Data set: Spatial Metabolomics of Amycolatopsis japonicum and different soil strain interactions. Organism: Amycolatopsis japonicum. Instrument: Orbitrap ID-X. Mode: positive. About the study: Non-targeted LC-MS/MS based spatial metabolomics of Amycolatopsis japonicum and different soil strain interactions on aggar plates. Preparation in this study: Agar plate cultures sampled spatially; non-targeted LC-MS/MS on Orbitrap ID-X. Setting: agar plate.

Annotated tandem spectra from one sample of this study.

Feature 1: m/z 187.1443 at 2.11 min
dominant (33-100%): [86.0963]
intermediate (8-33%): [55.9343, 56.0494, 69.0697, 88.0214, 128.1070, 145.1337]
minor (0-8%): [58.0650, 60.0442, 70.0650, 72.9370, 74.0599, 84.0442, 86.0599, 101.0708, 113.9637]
Ion formula C9H19N2O2+; adduct and structure open. May be an in-source fragment. Confidence 1.00.
Annotated peaks: 56.0494 C3H6N+ loss of C6H13NO2; 58.0650 C3H8N+ loss of C6H11NO2; 60.0442 C2H6NO+ loss of C7H13NO; 69.0697 C5H9+ loss of C4H10N2O2; 70.0650 C4H8N+ loss of C5H11NO2; 74.0599 C3H8NO+ loss of C6H11NO; 84.0442 C4H6NO+ loss of C5H13NO; 86.0599 C4H8NO+ loss of C5H11NO; 86.0963 C5H12N+ loss of C4H7NO2; 101.0708 C4H9N2O+ loss of C5H10O; 128.1070 C7H14NO+ loss of C2H5NO; 145.1337 C7H17N2O+ loss of C2H2O

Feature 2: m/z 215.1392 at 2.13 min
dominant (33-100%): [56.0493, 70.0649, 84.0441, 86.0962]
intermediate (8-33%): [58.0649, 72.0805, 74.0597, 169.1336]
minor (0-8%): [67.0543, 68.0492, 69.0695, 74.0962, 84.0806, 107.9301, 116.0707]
Ion formula C10H19N2O3+; adduct and structure open. Confidence 1.00.
Annotated peaks: 56.0493 C3H6N+ loss of C7H13NO3; 58.0649 C3H8N+ loss of C7H11NO3; 67.0543 C5H7+ loss of C5H12N2O3; 68.0492 C4H6N+ loss of C6H13NO3; 69.0695 C5H9+ loss of C5H10N2O3; 70.0649 C4H8N+ loss of C6H11NO3; 72.0805 C4H10N+ loss of C6H9NO3; 74.0597 C3H8NO+ loss of C7H11NO2; 74.0962 C4H12N+ loss of C6H7NO3; 84.0441 C4H6NO+ loss of C6H13NO2; 84.0806 C5H10N+ loss of C5H9NO3; 86.0962 C5H12N+ loss of C5H7NO3; 116.0707 C5H10NO2+ loss of C5H9NO; 169.1336 C9H17N2O+ loss of CH2O2

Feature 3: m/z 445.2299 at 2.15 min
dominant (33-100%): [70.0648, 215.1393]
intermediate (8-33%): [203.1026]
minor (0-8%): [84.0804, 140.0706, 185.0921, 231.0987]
Likely formula C19H32N4O8 ([M+H]+, ion C19H33N4O8+). Likely class: Polypeptides. Confidence 0.99.
Candidates for C19H32N4O8 [M+H]+, with the chance of each: CC(C)C(NC(=O)C1CCCN1C(=O)C(CCC(=O)O)NC(=O)C(N)C(C)O)C(=O)O (in silico) (16%); none of these (84%)
Annotated peaks: 70.0648 C4H8N+; 84.0804 C5H10N+; 140.0706 C7H10NO2+; 185.0921 C8H13N2O3+; 203.1026 C8H15N2O4+; 215.1393 C10H19N2O3+

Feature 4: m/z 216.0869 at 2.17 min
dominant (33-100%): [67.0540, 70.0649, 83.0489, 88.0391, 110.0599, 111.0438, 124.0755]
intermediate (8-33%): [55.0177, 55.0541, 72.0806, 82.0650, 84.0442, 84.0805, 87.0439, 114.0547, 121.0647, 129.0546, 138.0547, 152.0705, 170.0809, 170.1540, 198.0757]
Likely formula C9H13NO5 ([M+H]+, ion C9H14NO5+). Confidence 0.93.
Annotated peaks: 55.0177 C3H3O+ loss of C6H11NO4; 55.0541 C4H7+ loss of C5H7NO5; 67.0540 C5H7+ loss of C4H7NO5; 70.0649 C4H8N+ loss of C5H6O5; 72.0806 C4H10N+ loss of C5H4O5; 82.0650 C5H8N+ loss of C4H6O5; 83.0489 C5H7O+ loss of C4H7NO4; 84.0442 C4H6NO+ loss of C5H8O4; 84.0805 C5H10N+ loss of C4H4O5; 87.0439 C4H7O2+ loss of C5H7NO3; 88.0391 C3H6NO2+ loss of C6H8O3; 110.0599 C6H8NO+ loss of C3H6O4; 111.0438 C6H7O2+ loss of C3H7NO3; 114.0547 C5H8NO2+ loss of C4H6O3; 121.0647 C8H9O+ loss of CH5NO4; 124.0755 C7H10NO+ loss of C2H4O4; 129.0546 C6H9O3+ loss of C3H5NO2; 138.0547 C7H8NO2+ loss of C2H6O3; 152.0705 C8H10NO2+ loss of CH2O2 + H2O; 170.0809 C8H12NO3+ loss of CH2O2; 198.0757 C9H12NO4+ loss of H2O

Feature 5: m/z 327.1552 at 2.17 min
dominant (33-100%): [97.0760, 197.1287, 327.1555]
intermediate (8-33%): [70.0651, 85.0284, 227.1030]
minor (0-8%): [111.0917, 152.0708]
Best ion formula, uncertain: C15H23N2O6+. Confidence 0.89.
Annotated peaks: 70.0651 C4H8N+; 85.0284 C4H5O2+; 97.0760 C5H9N2+; 111.0917 C6H11N2+; 152.0708 C8H10NO2+ loss of C7H13NO4; 197.1287 C10H17N2O2+ loss of C5H6O4; 227.1030 C10H15N2O4+ loss of C5H8O2; 327.1555 C15H23N2O6+ (precursor)

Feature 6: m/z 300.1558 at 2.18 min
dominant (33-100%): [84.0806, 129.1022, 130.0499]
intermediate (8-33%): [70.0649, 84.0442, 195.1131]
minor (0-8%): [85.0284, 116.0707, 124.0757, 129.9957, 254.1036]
Ion formula C13H22N3O5+; adduct and structure open. Confidence 0.99.
Candidates, with the chance of each: CC(=O)NC(CCC(=O)NC1CCCCNC1=O)C(=O)O as [M+H]+ (in silico) (19%); CC(=O)NC(CCC(=O)O)C(=O)NC(CCCCN)C(=O)O as [M+H-H2O]+ (10%); none of these (71%)
Annotated peaks: 70.0649 C4H8N+; 84.0442 C4H6NO+; 84.0806 C5H10N+; 85.0284 C4H5O2+; 116.0707 C5H10NO2+ loss of C8H12N2O3; 124.0757 C7H10NO+ loss of C6H12N2O4; 129.1022 C6H13N2O+ loss of C7H9NO4; 130.0499 C5H8NO3+ loss of C8H14N2O2; 195.1131 C10H15N2O2+ loss of C3H7NO3

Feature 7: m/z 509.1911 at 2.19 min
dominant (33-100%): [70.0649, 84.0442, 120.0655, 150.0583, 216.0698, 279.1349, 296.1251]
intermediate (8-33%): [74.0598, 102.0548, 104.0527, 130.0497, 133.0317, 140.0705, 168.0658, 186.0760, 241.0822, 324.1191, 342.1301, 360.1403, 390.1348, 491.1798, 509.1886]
Likely formula C19H32N4O10S ([M+H]+, ion C19H33N4O10S+). Likely class: Carboxylic acids and derivatives. Confidence 0.93.
Annotated peaks: 70.0649 C4H8N+; 74.0598 C3H8NO+; 84.0442 C4H6NO+; 102.0548 C4H8NO2+; 104.0527 C4H10NS+; 120.0655 C4H10NO3+; 130.0497 C5H8NO3+; 133.0317 C5H9O2S+; 140.0705 C7H10NO2+; 150.0583 C5H12NO2S+; 168.0658 C8H10NO3+; 186.0760 C8H12NO4+; 241.0822 C10H13N2O5+; 296.1251 C15H20O6+•; 324.1191 C14H18N3O6+ loss of C5H15NO4S; 342.1301 C14H20N3O7+ loss of C5H13NO3S; 360.1403 C14H22N3O8+ loss of C5H11NO2S; 491.1798 C19H31N4O9S+ loss of H2O; 509.1886 C19H33N4O10S+ (precursor)

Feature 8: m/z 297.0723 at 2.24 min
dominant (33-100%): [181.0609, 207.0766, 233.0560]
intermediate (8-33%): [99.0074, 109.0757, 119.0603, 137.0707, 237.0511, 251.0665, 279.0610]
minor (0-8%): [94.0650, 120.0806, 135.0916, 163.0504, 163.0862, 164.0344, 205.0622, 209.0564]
Likely formula C12H12N2O7 ([M+H]+, ion C12H13N2O7+). Confidence 0.84.
Annotated peaks: 94.0650 C6H8N+; 99.0074 C4H3O3+ loss of C8H10N2O4; 109.0757 C6H9N2+ loss of C6H4O7; 119.0603 C7H7N2+ loss of C5H6O7; 120.0806 C8H10N+ loss of C4H3NO7; 135.0916 C8H11N2+ loss of C4H2O7; 137.0707 C7H9N2O+ loss of C5H4O6; 163.0504 C8H7N2O2+ loss of C4H6O5; 163.0862 C9H11N2O+ loss of C3H2O6; 164.0344 C8H6NO3+ loss of C4H7NO4; 181.0609 C8H9N2O3+ loss of C4H4O4; 207.0766 C10H11N2O3+ loss of C2H2O4; 209.0564 C9H9N2O4+ loss of C3H4O3; 233.0560 C11H9N2O4+ loss of CH2O2 + H2O; 237.0511 C10H9N2O5+ loss of C2H4O2; 251.0665 C11H11N2O5+ loss of CH2O2; 279.0610 C12H11N2O6+ loss of H2O

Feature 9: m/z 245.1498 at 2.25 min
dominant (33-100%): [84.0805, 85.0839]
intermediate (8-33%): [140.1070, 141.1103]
Likely formula C11H20N2O4 ([M+H]+, ion C11H21N2O4+). Confidence 0.94.
Annotated peaks: 84.0805 C5H10N+ loss of C6H11NO4; 140.1070 C8H14NO+ loss of C3H7NO3

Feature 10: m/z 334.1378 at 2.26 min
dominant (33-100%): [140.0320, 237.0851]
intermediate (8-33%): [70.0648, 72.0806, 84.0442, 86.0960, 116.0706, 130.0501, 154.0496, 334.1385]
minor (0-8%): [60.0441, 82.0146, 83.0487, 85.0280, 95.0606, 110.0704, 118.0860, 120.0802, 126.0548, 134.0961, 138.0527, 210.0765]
Likely formula C14H21N3O5 ([M+Na]+, ion C14H21N3NaO5+). Confidence 0.94.
Candidates for C14H21N3O5 [M+Na]+, with the chance of each: CC(=O)NCC(=O)N1CCCC1C(=O)N1CCCC1C(=O)O (in silico) (15%); CC(NC=O)C(=O)N1CCCC1C(=O)N1CCCC1C(=O)O (in silico) (4%); none of these (81%)
Annotated peaks: 60.0441 C2H6NO+; 70.0648 C4H8N+; 72.0806 C4H10N+; 83.0487 C5H7O+; 84.0442 C4H6NO+; 85.0280 C4H5O2+; 86.0960 C5H12N+; 95.0606 C5H7N2+; 116.0706 C5H10NO2+; 118.0860 C5H12NO2+; 120.0802 C8H10N+; 126.0548 C6H8NO2+; 130.0501 C5H8NO3+; 134.0961 C9H12N+; 138.0527 C5H9NNaO2+ loss of C9H12N2O3; 140.0320 C4H7NNaO3+ loss of C10H14N2O2; 154.0496 C7H8NO3+ loss of C7H13N2NaO2; 210.0765 C10H12NO4+ loss of C4H9N2NaO; 237.0851 C9H14N2NaO4+ loss of C5H7NO; 334.1385 C14H21N3NaO5+ (precursor)

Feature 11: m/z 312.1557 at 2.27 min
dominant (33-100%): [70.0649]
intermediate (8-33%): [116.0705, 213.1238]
Likely formula C14H21N3O5 ([M+H]+, ion C14H22N3O5+). Confidence 0.99.
Candidates for C14H21N3O5 [M+H]+, with the chance of each: CC(=O)NCC(=O)N1CCCC1C(=O)N1CCCC1C(=O)O (in silico) (20%); none of these (80%)
Annotated peaks: 70.0649 C4H8N+; 116.0705 C5H10NO2+ loss of C9H12N2O3; 213.1238 C10H17N2O3+ loss of C4H5NO2

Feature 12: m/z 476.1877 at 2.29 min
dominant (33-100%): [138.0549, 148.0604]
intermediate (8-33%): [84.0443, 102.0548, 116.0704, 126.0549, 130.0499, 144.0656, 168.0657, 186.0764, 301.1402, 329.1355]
(anNAM)-Ae, C19H29N3O11, [M+H]+, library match (level 2). SMILES CC(=O)NC1C2OCC(O2)C(O)C1OC(C)C(=O)NC(C)C(=O)NC(CCC(=O)O)C(=O)O A positional isomer or stereoisomer could give the same spectrum.
Annotated peaks: 102.0548 C4H8NO2+; 116.0704 C5H10NO2+; 126.0549 C6H8NO2+; 130.0499 C5H8NO3+; 138.0549 C7H8NO2+; 144.0656 C6H10NO3+; 148.0604 C5H10NO4+; 168.0657 C8H10NO3+; 186.0764 C8H12NO4+; 301.1402 C13H21N2O6+ loss of C6H9NO5; 329.1355 C17H19N3O4+•

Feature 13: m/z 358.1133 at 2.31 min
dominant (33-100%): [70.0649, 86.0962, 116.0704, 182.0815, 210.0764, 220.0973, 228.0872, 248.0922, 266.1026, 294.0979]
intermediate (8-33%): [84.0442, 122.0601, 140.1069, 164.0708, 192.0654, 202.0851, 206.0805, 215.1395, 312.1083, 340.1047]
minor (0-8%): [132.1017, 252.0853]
Likely formula C15H19NO9 ([M+H]+, ion C15H20NO9+). Confidence 0.85.
Annotated peaks: 70.0649 C4H8N+; 84.0442 C4H6NO+; 86.0962 C5H12N+; 116.0704 C5H10NO2+; 122.0601 C7H8NO+; 132.1017 C6H14NO2+; 140.1069 C8H14NO+; 164.0708 C9H10NO2+ loss of C6H10O7; 182.0815 C9H12NO3+ loss of C6H8O6; 192.0654 C10H10NO3+ loss of C5H10O6; 202.0851 C12H12NO2+ loss of C3H8O7; 206.0805 C11H12NO3+ loss of C4H8O6; 210.0764 C10H12NO4+ loss of C5H8O5; 220.0973 C12H14NO3+ loss of C3H6O6; 228.0872 C10H14NO5+ loss of C5H6O4; 248.0922 C13H14NO4+ loss of C2H6O5; 266.1026 C13H16NO5+ loss of C2H4O4; 294.0979 C14H16NO6+ loss of CH2O2 + H2O; 312.1083 C14H18NO7+ loss of CH2O2

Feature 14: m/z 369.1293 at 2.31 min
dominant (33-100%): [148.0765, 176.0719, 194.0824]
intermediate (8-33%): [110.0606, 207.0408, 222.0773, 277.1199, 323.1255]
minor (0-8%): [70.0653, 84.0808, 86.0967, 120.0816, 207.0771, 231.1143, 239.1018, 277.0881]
Unassigned.

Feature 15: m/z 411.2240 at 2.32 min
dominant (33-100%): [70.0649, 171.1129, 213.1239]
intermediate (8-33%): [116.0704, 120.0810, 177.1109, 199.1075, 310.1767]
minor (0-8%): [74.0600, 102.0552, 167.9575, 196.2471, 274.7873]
Likely formula C19H30N4O6 ([M+H]+, ion C19H31N4O6+). Confidence 0.98.
Candidates for C19H30N4O6 [M+H]+, with the chance of each: CC(O)C(N)C(=O)N1CCCC1C(=O)N1CCCC1C(=O)N1CCCC1C(=O)O (in silico) (22%); none of these (78%)
Annotated peaks: 70.0649 C4H8N+; 74.0600 C3H8NO+; 102.0552 C4H8NO2+; 116.0704 C5H10NO2+; 120.0810 C8H10N+; 171.1129 C8H15N2O2+; 199.1075 C9H15N2O3+; 213.1239 C10H17N2O3+ loss of C9H14N2O3; 310.1767 C15H24N3O4+ loss of C4H7NO2

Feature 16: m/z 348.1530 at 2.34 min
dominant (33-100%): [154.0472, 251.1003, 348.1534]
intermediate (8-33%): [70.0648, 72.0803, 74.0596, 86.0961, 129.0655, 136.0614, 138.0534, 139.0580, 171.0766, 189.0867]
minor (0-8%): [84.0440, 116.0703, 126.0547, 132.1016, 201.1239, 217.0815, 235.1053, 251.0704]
Likely formula C15H23N3O5 ([M+Na]+, ion C15H23N3NaO5+). Confidence 0.95.
Candidates for C15H23N3O5 [M+Na]+, with the chance of each: O=C(O)C1CCCN1C(=O)C1CCCN1C(=O)C1CC(O)CN1 (17%); CC(=O)NC(C)C(=O)N1CCCC1C(=O)N1CCCC1C(=O)O (in silico) (5%); none of these (78%)
Annotated peaks: 70.0648 C4H8N+; 72.0803 C4H10N+; 74.0596 C3H8NO+; 84.0440 C4H6NO+; 86.0961 C5H12N+; 116.0703 C5H10NO2+; 126.0547 C6H8NO2+; 129.0655 C5H9N2O2+; 132.1016 C6H14NO2+; 138.0534 C5H9NNaO2+; 154.0472 C5H9NNaO3+ loss of C10H14N2O2; 171.0766 C7H11N2O3+ loss of C8H12NNaO2; 189.0867 C7H13N2O4+ loss of C8H10NNaO; 217.0815 C8H13N2O5+ loss of C7H10NNa; 235.1053 C10H16N2NaO3+ loss of C5H7NO2; 251.1003 C10H16N2NaO4+ loss of C5H7NO; 348.1534 C15H23N3NaO5+ (precursor)

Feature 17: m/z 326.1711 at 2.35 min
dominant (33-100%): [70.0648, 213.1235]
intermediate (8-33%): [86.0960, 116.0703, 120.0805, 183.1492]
Best ion formula, uncertain: C15H24N3O5+. This ion alone may not settle the call. Confidence 0.83.
Annotated peaks: 70.0648 C4H8N+; 86.0960 C5H12N+; 116.0703 C5H10NO2+; 120.0805 C8H10N+; 183.1492 C10H19N2O+ loss of C5H5NO4; 213.1235 C10H17N2O3+ loss of C5H7NO2

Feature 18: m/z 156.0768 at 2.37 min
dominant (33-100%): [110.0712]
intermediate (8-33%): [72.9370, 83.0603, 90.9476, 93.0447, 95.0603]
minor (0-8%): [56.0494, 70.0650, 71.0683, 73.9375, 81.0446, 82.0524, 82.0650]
Tentative: histidine (C6H9N3O2, [M+H]+), NC(Cc1cnc[nH]1)C(=O)O, or a close isomer.
Annotated peaks: 56.0494 C3H6N+ loss of C3H4N2O2; 81.0446 C4H5N2+ loss of C2H5NO2; 83.0603 C4H7N2+ loss of C2H3NO2; 93.0447 C5H5N2+ loss of CH5NO2; 95.0603 C5H7N2+ loss of CH3NO2; 110.0712 C5H8N3+ loss of CH2O2

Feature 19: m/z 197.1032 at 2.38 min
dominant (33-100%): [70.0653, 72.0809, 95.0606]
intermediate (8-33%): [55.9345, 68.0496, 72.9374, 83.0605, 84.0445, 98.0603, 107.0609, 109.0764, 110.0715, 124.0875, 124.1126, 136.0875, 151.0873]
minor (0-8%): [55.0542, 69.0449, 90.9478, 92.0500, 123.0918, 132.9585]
Ion formula C8H13N4O2+; adduct and structure open. This ion alone may not settle the call. Confidence 0.93.
Annotated peaks: 55.0542 C4H7+ loss of C4H6N4O2; 68.0496 C4H6N+ loss of C4H7N3O2; 69.0449 C3H5N2+ loss of C5H8N2O2; 70.0653 C4H8N+ loss of C4H5N3O2; 72.0809 C4H10N+ loss of C4H3N3O2; 83.0605 C4H7N2+ loss of C4H6N2O2; 84.0445 C4H6NO+ loss of C4H7N3O; 92.0500 C6H6N+ loss of C2H7N3O2; 95.0606 C5H7N2+ loss of C3H6N2O2; 98.0603 C5H8NO+ loss of C3H5N3O; 107.0609 C6H7N2+ loss of C2H6N2O2; 109.0764 C6H9N2+ loss of C2H4N2O2; 110.0715 C5H8N3+ loss of C3H5NO2; 123.0918 C7H11N2+ loss of CH2N2O2; 124.0875 C6H10N3+ loss of C2H3NO2; 136.0875 C7H10N3+ loss of CH3NO2

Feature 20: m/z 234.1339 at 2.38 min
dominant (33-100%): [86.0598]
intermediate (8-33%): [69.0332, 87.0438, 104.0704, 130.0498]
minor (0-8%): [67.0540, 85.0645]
Hopantenic acid, C10H19NO5, [M+H]+, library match (level 2). SMILES CC(C)(CO)C(O)C(=O)NCCCC(=O)O Isomers are not excluded.
Annotated peaks: 67.0540 C5H7+ loss of C5H13NO5; 69.0332 C4H5O+ loss of C6H15NO4; 85.0645 C5H9O+ loss of C5H11NO4; 86.0598 C4H8NO+ loss of C6H12O4; 87.0438 C4H7O2+ loss of C6H13NO3; 104.0704 C4H10NO2+ loss of C6H10O3; 130.0498 C5H8NO3+ loss of C5H12O2

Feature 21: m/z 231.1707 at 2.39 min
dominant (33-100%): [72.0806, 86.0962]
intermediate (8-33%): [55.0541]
Likely formula C11H22N2O3 ([M+H]+, ion C11H23N2O3+). Likely class: Carboxylic acids and derivatives. Confidence 1.00.
Candidates for C11H22N2O3 [M+H]+, with the chance of each: Valylleucine, CC(C)CC(NC(=O)C(N)C(C)C)C(=O)O (8%); ValylIsoleucine, CCC(C)C(NC(=O)C(N)C(C)C)C(=O)O (5%); none of these (87%)
Annotated peaks: 55.0541 C4H7+ loss of C7H16N2O3; 72.0806 C4H10N+ loss of C7H13NO3; 86.0962 C5H12N+ loss of C6H11NO3

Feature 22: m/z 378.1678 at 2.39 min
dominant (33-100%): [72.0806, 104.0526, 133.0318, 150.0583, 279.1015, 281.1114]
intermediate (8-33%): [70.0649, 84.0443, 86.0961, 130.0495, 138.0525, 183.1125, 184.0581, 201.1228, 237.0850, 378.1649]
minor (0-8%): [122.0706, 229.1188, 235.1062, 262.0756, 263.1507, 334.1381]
Likely formula C15H27N3O6S ([M+H]+, ion C15H28N3O6S+). Likely class: Carboxylic acids and derivatives. Confidence 0.92.
Candidates for C15H27N3O6S [M+H]+, with the chance of each: CSCCC(NC(=O)CCC(NC(=O)C(N)C(C)C)C(=O)O)C(=O)O (in silico) (22%); none of these (78%)
Annotated peaks: 70.0649 C4H8N+; 72.0806 C4H10N+; 84.0443 C4H6NO+; 86.0961 C5H12N+; 104.0526 C4H10NS+; 122.0706 C6H8N3+; 130.0495 C5H8NO3+; 133.0318 C5H9O2S+; 150.0583 C5H12NO2S+; 183.1125 C9H15N2O2+ loss of C6H13NO4S; 201.1228 C9H17N2O3+ loss of C6H11NO3S; 229.1188 C10H17N2O4+ loss of C5H11NO2S; 279.1015 C10H19N2O5S+ loss of C5H9NO; 378.1649 C15H28N3O6S+ (precursor)

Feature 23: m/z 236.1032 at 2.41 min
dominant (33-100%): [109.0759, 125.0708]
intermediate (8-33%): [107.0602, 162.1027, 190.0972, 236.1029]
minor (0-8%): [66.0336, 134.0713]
Likely formula C11H13N3O3 ([M+H]+, ion C11H14N3O3+). Confidence 0.75.
Candidates for C11H13N3O3 [M+H]+, with the chance of each: Cc1cnc(CN2C(=O)CCC2C(=O)O)cn1 (in silico) (14%); Cc1nccnc1CN1C(=O)CCC1C(=O)O (in silico) (3%); none of these (83%)
Annotated peaks: 66.0336 C4H4N+ loss of C7H10N2O3; 107.0602 C6H7N2+ loss of C5H7NO3; 109.0759 C6H9N2+ loss of C5H5NO3; 125.0708 C6H9N2O+ loss of C5H5NO2; 134.0713 C7H8N3+ loss of C4H6O3; 162.1027 C9H12N3+ loss of C2H2O3; 190.0972 C10H12N3O+ loss of CH2O2; 236.1029 C11H14N3O3+ (precursor)

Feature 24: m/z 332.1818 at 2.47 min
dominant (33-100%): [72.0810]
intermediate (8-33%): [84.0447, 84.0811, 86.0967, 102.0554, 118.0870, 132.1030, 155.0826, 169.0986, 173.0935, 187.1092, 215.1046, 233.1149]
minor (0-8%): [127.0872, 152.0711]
Likely formula C14H25N3O6 ([M+H]+, ion C14H26N3O6+). Confidence 0.98.
Annotated peaks: 72.0810 C4H10N+; 84.0447 C4H6NO+; 84.0811 C5H10N+; 86.0967 C5H12N+; 102.0554 C4H8NO2+; 118.0870 C5H12NO2+; 127.0872 C6H11N2O+; 152.0711 C8H10NO2+ loss of C6H16N2O4; 187.1092 C11H13N3+•

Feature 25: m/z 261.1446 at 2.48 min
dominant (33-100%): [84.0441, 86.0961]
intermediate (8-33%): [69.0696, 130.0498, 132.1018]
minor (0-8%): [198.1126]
Level 2: gamma-Glutamylleucine | C11H20N2O5 | [M+H]+ | CC(C)CC(NC(=O)CCC(N)C(=O)O)C(=O)O A positional isomer or stereoisomer could give the same spectrum.
Annotated peaks: 84.0441 C4H6NO+ loss of C7H15NO4; 86.0961 C5H12N+ loss of C6H9NO5; 130.0498 C5H8NO3+ loss of C6H13NO2; 132.1018 C6H14NO2+ loss of C5H7NO3; 198.1126 C10H16NO3+ loss of CH5NO2
